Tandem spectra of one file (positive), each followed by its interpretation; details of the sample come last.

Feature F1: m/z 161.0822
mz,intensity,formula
79.029,12,C4H3N2+ loss of C4H6N2
92.050,11,C6H6N+ loss of C2H3N3
93.045,63,C5H5N2+ loss of C3H4N2
95.060,18,C5H7N2+ loss of C3H2N2
96.044,26,
107.061,6,C6H7N2+ loss of C2H2N2
108.056,7,C5H6N3+ loss of C3H3N
111.055,10,
119.061,20,C7H7N2+ loss of CH2N2
120.056,100,C6H6N3+ loss of C2H3N
121.064,27,C6H7N3+•
134.071,19,C7H8N3+ loss of HCN
136.051,5,
161.083,95,precursor
ID: The ion is C8H9N4+. Elutes at 19 s.

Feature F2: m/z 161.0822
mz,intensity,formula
79.029,12,C4H3N2+ loss of C4H6N2
92.050,9,C6H6N+ loss of C2H3N3
93.045,65,C5H5N2+ loss of C3H4N2
95.060,19,C5H7N2+ loss of C3H2N2
96.044,25,
107.061,6,C6H7N2+ loss of C2H2N2
108.056,6,C5H6N3+ loss of C3H3N
111.055,11,
119.060,23,C7H7N2+ loss of CH2N2
120.056,100,C6H6N3+ loss of C2H3N
121.064,27,C6H7N3+•
134.071,19,C7H8N3+ loss of HCN
136.051,5,
161.083,99,precursor
ID: The ion is C8H9N4+. Elutes at 30 s.

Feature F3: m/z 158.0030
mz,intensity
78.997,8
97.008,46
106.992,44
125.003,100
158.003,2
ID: Unassigned. Elutes at 51 s.

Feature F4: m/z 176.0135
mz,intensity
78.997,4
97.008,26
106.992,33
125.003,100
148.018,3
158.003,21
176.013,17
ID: No confident match or formula. Elutes at 52 s.

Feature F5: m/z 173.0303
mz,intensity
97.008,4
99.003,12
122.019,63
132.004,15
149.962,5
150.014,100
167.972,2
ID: Not annotated. Elutes at 53 s.

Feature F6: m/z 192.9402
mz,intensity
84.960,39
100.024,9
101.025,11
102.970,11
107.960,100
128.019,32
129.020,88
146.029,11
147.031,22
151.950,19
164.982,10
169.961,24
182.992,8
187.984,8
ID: Unassigned. Elutes at 57 s.

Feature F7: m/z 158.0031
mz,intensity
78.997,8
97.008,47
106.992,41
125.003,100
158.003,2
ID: No confident match or formula. Elutes at 58 s.

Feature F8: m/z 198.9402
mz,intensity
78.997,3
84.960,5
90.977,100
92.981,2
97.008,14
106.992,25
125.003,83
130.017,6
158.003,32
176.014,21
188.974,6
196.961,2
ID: No annotation. Elutes at 58 s.

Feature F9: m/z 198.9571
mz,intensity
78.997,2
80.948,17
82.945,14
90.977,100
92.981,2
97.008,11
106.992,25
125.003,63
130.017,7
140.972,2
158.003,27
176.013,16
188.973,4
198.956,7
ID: Not annotated. Elutes at 58 s.

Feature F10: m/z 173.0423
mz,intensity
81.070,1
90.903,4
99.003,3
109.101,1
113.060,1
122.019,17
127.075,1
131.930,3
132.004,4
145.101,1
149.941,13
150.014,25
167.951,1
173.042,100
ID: No annotation. Elutes at 65 s.

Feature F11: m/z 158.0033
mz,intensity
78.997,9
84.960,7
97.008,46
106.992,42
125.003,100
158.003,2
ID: No confident match or formula. Elutes at 66 s.

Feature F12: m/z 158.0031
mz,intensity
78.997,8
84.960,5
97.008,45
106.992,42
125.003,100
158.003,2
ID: Unassigned. Elutes at 76 s.

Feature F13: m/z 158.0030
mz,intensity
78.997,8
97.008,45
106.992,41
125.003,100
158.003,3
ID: Unassigned. Elutes at 81 s.

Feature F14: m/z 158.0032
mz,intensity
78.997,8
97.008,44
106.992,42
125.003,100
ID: Not annotated. Elutes at 86 s.

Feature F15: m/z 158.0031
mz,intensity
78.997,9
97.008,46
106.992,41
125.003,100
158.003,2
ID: Unassigned. Elutes at 91 s.

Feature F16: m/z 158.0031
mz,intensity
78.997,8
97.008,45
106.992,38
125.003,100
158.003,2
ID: No confident match or formula. Elutes at 97 s.

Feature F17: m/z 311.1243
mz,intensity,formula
203.118,4,C12H15N2O+ loss of C2H4O5
209.117,9,C12H17O3+ loss of C2H2N2O3
229.097,3,C13H13N2O2+ loss of CH6O4
231.113,7,C13H15N2O2+ loss of CH4O4
237.112,6,C13H17O4+ loss of CH2N2O2
247.109,9,C13H15N2O3+ loss of CH2O2 + H2O
249.124,7,C13H17N2O3+ loss of CH2O3
265.117,6,
275.102,14,C14H15N2O4+ loss of 2 H2O
293.078,5,
293.114,41,C14H17N2O5+ loss of H2O
293.151,7,
294.100,3,
311.125,100,precursor
ID: Likely formula C14H18N2O6 ([M+H]+, ion C14H19N2O6+). Elutes at 100 s.

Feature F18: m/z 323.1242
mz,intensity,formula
205.097,2,C11H13N2O2+ loss of C4H6O4
243.113,2,C14H15N2O2+ loss of CH4O4
259.108,2,C14H15N2O3+ loss of CH2O2 + H2O
261.124,6,C14H17N2O3+ loss of CH2O3
263.102,2,
277.084,2,
277.119,5,C14H17N2O4+ loss of CH2O2
279.135,3,C14H19N2O4+ loss of CO2
287.104,4,C15H15N2O4+ loss of 2 H2O
305.076,5,
305.114,19,C15H17N2O5+ loss of H2O
305.149,5,
306.098,4,C15H16NO6+ loss of NH3
323.125,100,precursor
ID: The ion is C15H19N2O6+. Elutes at 101 s.

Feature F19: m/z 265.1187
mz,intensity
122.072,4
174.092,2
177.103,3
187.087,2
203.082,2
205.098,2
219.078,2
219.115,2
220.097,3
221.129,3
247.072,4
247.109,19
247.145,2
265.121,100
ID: Unassigned. Elutes at 109 s.

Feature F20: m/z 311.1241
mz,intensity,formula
86.097,7,C5H12N+
139.087,8,C7H11N2O+ loss of C7H8O5
186.092,6,C12H12NO+ loss of C2H7NO5
209.117,18,C12H17O3+ loss of C2H2N2O3
237.111,13,
248.092,6,C13H14NO4+ loss of CH5NO2
249.124,7,C13H17N2O3+ loss of CH2O3
265.119,14,C13H17N2O4+ loss of CH2O2
266.104,7,
275.102,14,C14H15N2O4+ loss of 2 H2O
276.088,8,
293.114,46,C14H17N2O5+ loss of H2O
294.098,7,C14H16NO6+ loss of NH3
311.125,100,precursor
ID: Likely formula C14H18N2O6 ([M+H]+, ion C14H19N2O6+). Elutes at 112 s.

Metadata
Source given for the study: environmental samples
Mass spectrometer: Q Exactive
Study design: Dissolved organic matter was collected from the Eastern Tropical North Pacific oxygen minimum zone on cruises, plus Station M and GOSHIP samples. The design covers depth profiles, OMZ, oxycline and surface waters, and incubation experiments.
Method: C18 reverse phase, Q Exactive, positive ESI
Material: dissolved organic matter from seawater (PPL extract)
Extract: solid phase extraction (PPL), methanol
Data set: Lab ETNP 2017 and 2018
MassIVE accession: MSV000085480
